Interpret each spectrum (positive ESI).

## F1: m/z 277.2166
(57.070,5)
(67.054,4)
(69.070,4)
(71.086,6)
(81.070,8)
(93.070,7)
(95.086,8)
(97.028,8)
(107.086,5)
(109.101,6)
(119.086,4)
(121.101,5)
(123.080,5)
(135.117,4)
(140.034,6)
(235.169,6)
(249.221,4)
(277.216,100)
Composition C18H29O2+; not identified further. Eluted at 479 s.
Fragment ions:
- 277.216 C18H29O2+ precursor
- 249.221 C17H29O+
- 235.169 C15H23O2+
- 135.117 C10H15+
- 123.080 C8H11O+
- 121.101 C9H13+
- 119.086 C9H11+
- 109.101 C8H13+
- 107.086 C8H11+
- 97.028 C5H5O2+
- 95.086 C7H11+
- 93.070 C7H9+
- 81.070 C6H9+
- 71.086 C5H11+
- 69.070 C5H9+
- 67.054 C5H7+
- 57.070 C4H9+

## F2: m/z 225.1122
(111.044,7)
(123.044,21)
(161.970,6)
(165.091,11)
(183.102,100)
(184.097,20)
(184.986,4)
Ion C12H17O4+, likely [M+H]+ of C12H16O4; structure open. Eluted at 480 s.
Fragment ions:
- 183.102 C10H15O3+
- 165.091 C10H13O2+
- 123.044 C7H7O2+
- 111.044 C6H7O2+

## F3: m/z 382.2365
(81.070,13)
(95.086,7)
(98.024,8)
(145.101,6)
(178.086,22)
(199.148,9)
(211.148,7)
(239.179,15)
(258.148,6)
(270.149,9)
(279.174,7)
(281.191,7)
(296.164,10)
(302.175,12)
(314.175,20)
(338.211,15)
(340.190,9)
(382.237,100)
Composition C24H32NO3+; not identified further. Eluted at 480 s.
Chance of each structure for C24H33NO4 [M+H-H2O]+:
- Altersetin, CC=CC=CC1C=CC2CC(C)CCC2C1(C)C(O)=C1C(=O)NC(C(C)O)C1=O: 30%
- something else: 70%
Fragment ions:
- 382.237 C24H32NO3+ precursor
- 340.190 C21H26NO3+
- 338.211 C22H28NO2+
- 314.175 C19H24NO3+
- 302.175 C18H24NO3+
- 296.164 C19H22NO2+
- 281.191 C20H25O+
- 279.174 C20H23O+
- 270.149 C17H20NO2+
- 258.148 C16H20NO2+
- 239.179 C18H23+
- 211.148 C16H19+
- 199.148 C15H19+
- 178.086 C10H12NO2+
- 145.101 C11H13+
- 98.024 C4H4NO2+
- 95.086 C7H11+
- 81.070 C6H9+

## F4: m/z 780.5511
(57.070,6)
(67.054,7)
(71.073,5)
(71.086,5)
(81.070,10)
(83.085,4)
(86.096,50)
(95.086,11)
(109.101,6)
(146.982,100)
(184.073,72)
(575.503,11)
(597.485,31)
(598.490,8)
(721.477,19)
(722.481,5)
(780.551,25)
Ion C42H80NNaO8P+, likely [M+Na]+ of C42H80NO8P; structure open. Eluted at 480 s.
Fragment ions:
- 780.551 C42H80NNaO8P+ precursor
- 721.477 C39H71NaO8P+
- 146.982 C2H5NaO4P+
- 109.101 C8H13+
- 95.086 C7H11+
- 86.096 C5H12N+
- 83.085 C6H11+
- 81.070 C6H9+
- 71.086 C5H11+
- 67.054 C5H7+
- 57.070 C4H9+

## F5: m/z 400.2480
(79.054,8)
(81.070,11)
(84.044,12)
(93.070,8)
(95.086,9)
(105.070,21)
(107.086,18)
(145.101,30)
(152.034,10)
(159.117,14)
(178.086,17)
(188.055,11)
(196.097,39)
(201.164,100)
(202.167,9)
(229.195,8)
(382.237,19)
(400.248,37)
[M+H]+ of C24H33NO4. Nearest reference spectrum Altersetin, C12C=CC(C=CC=CC)C(C)(C(O)=C3C(=O)C(C(C)O)N=C3O)C1CCC(C)C2; the fit is partial, so an isomer is as likely. The isomer CC=CC=CC1C=CC2CC(C)CCC2C1(C)C(=O)c1c(O)[nH]c(C(C)O)c1O fits about as well. Eluted at 482 s.
Fragment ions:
- 400.248 C24H34NO4+ precursor
- 382.237 C24H32NO3+
- 201.164 C15H21+
- 196.097 C10H14NO3+
- 178.086 C10H12NO2+
- 159.117 C12H15+
- 152.034 C7H6NO3+
- 145.101 C11H13+
- 107.086 C8H11+
- 105.070 C8H9+
- 95.086 C7H11+
- 93.070 C7H9+
- 84.044 C4H6NO+
- 81.070 C6H9+
- 79.054 C6H7+

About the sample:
Organism or sample type: Alternaria
Instrument: Q Exactive
Method: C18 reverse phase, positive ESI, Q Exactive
Material: fungal culture extract
Extract: ethyl acetate
Time: 3 weeks
Title: Chemical and Genetic Fungal Diversity
